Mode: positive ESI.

{"spectrum": 1, "precursor": 905.5863, "charge_state": "1+", "ms2": [[475.277, 2], [437.293, 2], [436.287, 10], [435.286, 30, "C22H44O6P+"], [343.312, 5], [342.306, 24], [341.304, 84, "C21H41O3+"], [187.037, 8, "C4H12O6P+"], [170.029, 8], [169.026, 100, "C4H10O5P+"], [112.998, 9]]}
Call: The ion is C44H91O14P2+. Estimated probability 0.92. It comes off at 7.7 min.
Structure candidates for C22H45O7P [2M+H]+, most likely first: CCCCCCCCCCCCCCCCCC(=O)OCC(O)COP(=O)(O)OC, p=30%; CCCCCCCCCCCCCCCCCC(=O)OC(CO)COP(=O)(O)OC (in silico), p=3%; other, p=67%

{"spectrum": 2, "precursor": 554.3434, "charge_state": "1+", "ms2": [[449.298, 8], [383.338, 4], [382.328, 17], [371.338, 5], [370.339, 30], [369.336, 100, "C23H45O3+"], [336.323, 3], [295.301, 3], [184.074, 3], [173.020, 13], [155.009, 24, "C3H8O5P+"], [123.118, 3], [111.117, 3], [98.985, 8, "H4O4P+"]]}
Call: The ion is C26H53NO9P+. Class: Glycerophospholipids. Estimated probability 1.00. It comes off at 7.5 min.

{"spectrum": 3, "precursor": 326.3777, "charge_state": "1+", "ms2": [[326.377, 100, "precursor"], [187.224, 3], [186.221, 20, "C12H28N+"], [185.209, 1], [184.206, 3, "C12H26N+"]]}
Call: Didecyl-dimethylammonium, CCCCCCCCCC[N+](C)(C)CCCCCCCCCC or a close isomer (C22H48N, [M]+). Estimated probability 0.95. It comes off at 7.7 min.
Structure candidates for C22H48N [M]+, most likely first: Didecyl-dimethylammonium, CCCCCCCCCC[N+](C)(C)CCCCCCCCCC, p=48%; other, p=52%

{"spectrum": 4, "precursor": 748.5872, "charge_state": "1+", "ms2": [[748.580, 8, "precursor"], [729.359, 6], [605.551, 22, "C39H73O4+"], [501.482, 4], [493.268, 5], [339.290, 5, "C21H39O3+"], [265.254, 4], [263.979, 4], [224.080, 5], [185.071, 6], [184.074, 100], [153.111, 5], [149.135, 4], [109.108, 5]]}
Call: PC 33:0, C41H82NO8P, [M+H]+; phosphatidylcholine by its class-specific fragments. Only the total of carbons and double bonds is known. It comes off at 10.5 min.

{"spectrum": 5, "precursor": 580.3594, "charge_state": "1+", "ms2": [[491.251, 5], [475.316, 10], [409.349, 6], [408.344, 17], [397.351, 7], [396.353, 20], [395.350, 100, "C25H47O3+"], [321.314, 11, "C22H41O+"], [186.015, 5], [173.020, 11], [155.010, 16, "C3H8O5P+"], [123.116, 6, "C9H15+"], [98.985, 5], [95.086, 5, "C7H11+"]]}
Call: The ion is C28H55NO9P+. Class: Glycerophospholipids. Estimated probability 1.00. It comes off at 7.7 min.

{"spectrum": 6, "precursor": 748.5797, "charge_state": "1+", "ms2": [[748.589, 6, "precursor"], [664.055, 5], [607.550, 7], [606.560, 12, "C35H77NO4P+"], [605.545, 16], [413.262, 4], [407.183, 5, "C18H32O8P+"], [284.822, 5], [265.254, 4, "C18H33O+"], [200.023, 4], [184.073, 100, "C5H15NO4P+"], [146.912, 4], [124.017, 8, "C2H7NO3P+"], [119.086, 4]]}
Call: Fragments are those of a phosphatidylcholine. Mass fits PC 33:0, C41H82NO8P, as [M+H]+. It comes off at 10.5 min.

{"spectrum": 7, "precursor": 748.5804, "charge_state": "1+", "ms2": [[748.582, 12, "precursor"], [609.312, 5], [607.551, 8], [606.554, 19], [605.549, 17, "C39H73O4+"], [604.899, 6], [366.301, 7, "C22H40NO3+"], [339.288, 7], [265.256, 5], [252.265, 5], [185.075, 14], [184.073, 100, "C5H15NO4P+"], [88.870, 6], [76.905, 6]]}
Call: [M+H]+ of PC 33:0, C41H82NO8P (rule-based lipid annotation). Sum composition; the individual chains are not resolved. It comes off at 10.6 min.

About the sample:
Organism or sample type: Homo sapiens
Instrument: maXis
Preparation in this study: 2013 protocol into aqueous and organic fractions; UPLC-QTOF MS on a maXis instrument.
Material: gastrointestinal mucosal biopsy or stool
Method: organic extract, maXis
Title: Human dataset
Repository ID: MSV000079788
